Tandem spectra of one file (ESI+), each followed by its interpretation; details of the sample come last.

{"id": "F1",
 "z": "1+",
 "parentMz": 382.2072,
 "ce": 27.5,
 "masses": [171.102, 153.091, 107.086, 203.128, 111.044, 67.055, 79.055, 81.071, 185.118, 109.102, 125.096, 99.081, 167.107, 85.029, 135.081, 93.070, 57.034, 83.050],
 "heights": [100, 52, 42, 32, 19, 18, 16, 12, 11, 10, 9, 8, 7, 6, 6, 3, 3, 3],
 "label": ["C9H15O3+", "C9H13O2+", "C8H11+", "C10H19O4+", "C6H7O2+", "C5H7+", "C6H7+", "C6H9+", "C10H17O3+", "C8H13+", "C8H13O+", "C6H11O+", "C10H15O2+", "C4H5O2+", "C9H11O+", "", "", ""]}
Assignment: Likely formula C16H28O9 ([M+NH4]+, ion C16H32NO9+).

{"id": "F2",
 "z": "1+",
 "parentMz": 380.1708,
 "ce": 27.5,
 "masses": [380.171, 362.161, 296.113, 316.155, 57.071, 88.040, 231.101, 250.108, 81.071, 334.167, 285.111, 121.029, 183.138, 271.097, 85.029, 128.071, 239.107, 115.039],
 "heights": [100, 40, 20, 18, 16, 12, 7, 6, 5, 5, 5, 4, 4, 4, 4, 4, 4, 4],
 "label": ["C19H26NO7+ precursor", "C19H24NO6+ (H2O lost)", "C14H18NO6+ (C5H8O lost)", "C18H22NO4+ (CH2O2 + H2O lost)", "C4H9+", "C3H6NO2+", "C14H15O3+", "C13H16NO4+", "C6H9+", "C18H24NO5+ (CH2O2 lost)", "", "C7H5O2+", "C11H19O2+", "C16H15O4+", "C4H5O2+", "C6H10NO2+", "C16H15O2+", "C5H7O3+"]}
Assignment: Likely formula C19H25NO7 ([M+H]+, ion C19H26NO7+). Class: Carboxylic acids and derivatives.

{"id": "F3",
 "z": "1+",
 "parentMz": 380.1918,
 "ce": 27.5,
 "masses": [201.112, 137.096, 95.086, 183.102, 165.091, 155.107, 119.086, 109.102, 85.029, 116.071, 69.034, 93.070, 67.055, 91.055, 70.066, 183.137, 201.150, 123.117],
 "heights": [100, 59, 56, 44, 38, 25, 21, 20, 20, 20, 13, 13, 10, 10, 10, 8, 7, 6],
 "label": ["C10H17O4+", "C9H13O+", "C7H11+", "C10H15O3+", "C10H13O2+", "C9H15O2+", "C9H11+", "C8H13+", "C4H5O2+", "", "C4H5O+", "C7H9+", "C5H7+", "C7H7+", "", "C11H19O2+", "", "C9H15+"]}
Assignment: The ion is C16H30NO9+.

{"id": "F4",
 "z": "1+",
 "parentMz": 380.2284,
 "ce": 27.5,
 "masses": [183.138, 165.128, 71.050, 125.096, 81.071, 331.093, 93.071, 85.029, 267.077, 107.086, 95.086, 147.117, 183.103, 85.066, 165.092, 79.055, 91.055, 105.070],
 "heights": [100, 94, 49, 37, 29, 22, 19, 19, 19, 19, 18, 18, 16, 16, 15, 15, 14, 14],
 "label": ["C11H19O2+", "C11H17O+", "C4H7O+", "C8H13O+", "C6H9+", "", "C7H9+", "C4H5O2+", "", "C8H11+", "C7H11+", "C11H15+", "C10H15O3+", "C5H9O+", "C10H13O2+", "C6H7+", "C7H7+", "C8H9+"]}
Assignment: Likely formula C17H30O8 ([M+NH4]+, ion C17H34NO8+).

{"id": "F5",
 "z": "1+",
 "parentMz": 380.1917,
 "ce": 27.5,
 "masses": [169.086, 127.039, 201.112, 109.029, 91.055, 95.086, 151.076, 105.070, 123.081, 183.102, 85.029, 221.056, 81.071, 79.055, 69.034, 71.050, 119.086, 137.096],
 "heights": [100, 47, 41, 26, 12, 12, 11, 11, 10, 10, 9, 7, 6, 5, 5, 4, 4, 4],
 "label": ["C9H13O3+", "C6H7O3+", "C10H17O4+", "C6H5O2+", "C7H7+", "C7H11+", "C9H11O2+", "C8H9+", "C8H11O+", "C10H15O3+", "C4H5O2+", "", "C6H9+", "C6H7+", "C4H5O+", "C4H7O+", "C9H11+", ""]}
Assignment: Likely formula C16H26O9 ([M+NH4]+, ion C16H30NO9+).

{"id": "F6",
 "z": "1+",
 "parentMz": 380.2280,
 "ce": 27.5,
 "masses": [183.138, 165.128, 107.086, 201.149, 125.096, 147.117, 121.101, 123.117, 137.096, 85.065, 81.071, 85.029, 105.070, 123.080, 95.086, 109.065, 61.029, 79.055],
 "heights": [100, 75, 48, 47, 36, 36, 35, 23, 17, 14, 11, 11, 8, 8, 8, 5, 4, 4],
 "label": ["C11H19O2+", "C11H17O+", "C8H11+", "C11H21O3+", "C8H13O+", "C11H15+", "C9H13+", "C9H15+", "", "", "C6H9+", "C4H5O2+", "C8H9+", "C8H11O+", "C7H11+", "C7H9O+", "C2H5O2+", "C6H7+"]}
Assignment: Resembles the [M+NH4]+ spectrum of a known compound (CC(=O)CCC1=C(C)C(OC2OC(CO)C(O)C(O)C2O)C(O)CC1(C)C, m/z 406.2435); the precursor differs by -C2H2. Ion C17H34NO8+, neutral C17H30O8. Probably C2H2 fewer; the site is not known. The scaffold is a hypothesis.

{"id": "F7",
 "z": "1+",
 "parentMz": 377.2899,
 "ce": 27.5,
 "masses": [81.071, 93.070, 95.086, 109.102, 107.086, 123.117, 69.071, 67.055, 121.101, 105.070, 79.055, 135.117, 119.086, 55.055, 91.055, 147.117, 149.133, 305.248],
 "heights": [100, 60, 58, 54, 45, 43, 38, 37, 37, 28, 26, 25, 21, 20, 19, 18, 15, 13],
 "label": ["C6H9+", "C7H9+", "C7H11+", "C8H13+", "C8H11+", "C9H15+", "C5H9+", "C5H7+", "C9H13+", "C8H9+", "C6H7+", "C10H15+", "C9H11+", "C4H7+", "C7H7+", "C11H15+", "C11H17+", "C20H33O2+ (H8O4 lost)"]}
Assignment: Likely formula C20H40O6 ([M+H]+, ion C20H41O6+). Class: Prenol lipids.

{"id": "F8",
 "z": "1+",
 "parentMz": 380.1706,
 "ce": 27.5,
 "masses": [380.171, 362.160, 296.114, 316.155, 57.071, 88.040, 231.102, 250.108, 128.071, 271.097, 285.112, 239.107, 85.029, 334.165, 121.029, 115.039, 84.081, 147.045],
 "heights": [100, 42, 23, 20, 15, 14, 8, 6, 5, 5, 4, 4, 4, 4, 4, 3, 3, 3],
 "label": ["C19H26NO7+ precursor", "C19H24NO6+ (H2O lost)", "C14H18NO6+ (C5H8O lost)", "C18H22NO4+ (CH2O2 + H2O lost)", "C4H9+", "C3H6NO2+", "C14H15O3+", "C13H16NO4+", "C6H10NO2+", "C16H15O4+", "C17H17O4+ (C2H9NO3 lost)", "C16H15O2+", "C4H5O2+", "C18H24NO5+ (CH2O2 lost)", "C7H5O2+", "C5H7O3+", "C5H10N+", "C9H7O2+"]}
Assignment: Likely formula C19H25NO7 ([M+H]+, ion C19H26NO7+). Class: Carboxylic acids and derivatives.

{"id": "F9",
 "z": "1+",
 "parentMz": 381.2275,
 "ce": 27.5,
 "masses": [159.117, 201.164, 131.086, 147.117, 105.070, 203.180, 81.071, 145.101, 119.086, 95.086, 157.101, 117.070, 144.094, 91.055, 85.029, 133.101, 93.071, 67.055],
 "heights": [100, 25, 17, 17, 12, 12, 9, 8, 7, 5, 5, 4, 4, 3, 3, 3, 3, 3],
 "label": ["C12H15+", "C15H21+", "C10H11+", "C11H15+", "C8H9+", "C15H23+", "C6H9+", "C11H13+", "C9H11+", "C7H11+", "C12H13+", "", "", "", "", "", "", ""]}
Assignment: The ion is C21H33O6+. Class: Prenol lipids.

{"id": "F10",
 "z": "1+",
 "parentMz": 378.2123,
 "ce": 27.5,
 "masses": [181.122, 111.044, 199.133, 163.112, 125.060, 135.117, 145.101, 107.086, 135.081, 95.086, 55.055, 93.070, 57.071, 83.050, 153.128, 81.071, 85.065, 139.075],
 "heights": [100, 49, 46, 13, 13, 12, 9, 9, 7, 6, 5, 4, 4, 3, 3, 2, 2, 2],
 "label": ["C11H17O2+", "C6H7O2+", "C11H19O3+", "C11H15O+", "C7H9O2+", "C10H15+", "C11H13+", "C8H11+", "C9H11O+", "C7H11+", "C4H7+", "C7H9+", "", "", "", "", "", ""]}
Assignment: Likely formula C17H28O8 ([M+NH4]+, ion C17H32NO8+).

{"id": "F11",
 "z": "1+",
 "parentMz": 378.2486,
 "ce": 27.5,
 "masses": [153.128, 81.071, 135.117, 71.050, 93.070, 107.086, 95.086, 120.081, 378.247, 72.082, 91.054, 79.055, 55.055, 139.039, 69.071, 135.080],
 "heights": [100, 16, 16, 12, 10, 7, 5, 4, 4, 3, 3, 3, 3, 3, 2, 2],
 "label": ["C10H17O+", "C6H9+", "C10H15+", "C4H7O+", "C7H9+", "C8H11+", "C7H11+", "", "C18H36NO7+ precursor", "", "", "", "", "", "", ""]}
Assignment: Likely formula C18H32O7 ([M+NH4]+, ion C18H36NO7+).

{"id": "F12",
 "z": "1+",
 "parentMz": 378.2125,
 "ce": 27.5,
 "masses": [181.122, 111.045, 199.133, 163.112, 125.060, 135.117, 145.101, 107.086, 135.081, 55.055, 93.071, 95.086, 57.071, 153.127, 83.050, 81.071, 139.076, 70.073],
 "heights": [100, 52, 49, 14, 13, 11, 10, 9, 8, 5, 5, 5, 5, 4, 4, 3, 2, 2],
 "label": ["C11H17O2+", "C6H7O2+", "C11H19O3+", "C11H15O+", "C7H9O2+", "C10H15+", "C11H13+", "C8H11+", "C9H11O+", "C4H7+", "C7H9+", "C7H11+", "C4H9+", "C10H17O+", "", "", "", ""]}
Assignment: Likely formula C17H28O8 ([M+NH4]+, ion C17H32NO8+).

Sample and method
Species named by the depositors: Biancaea decapetala
Acquired on: Q Exactive
Study: Reference metabolome of Biancaea decapetala, several tissues, redundant spectra removed
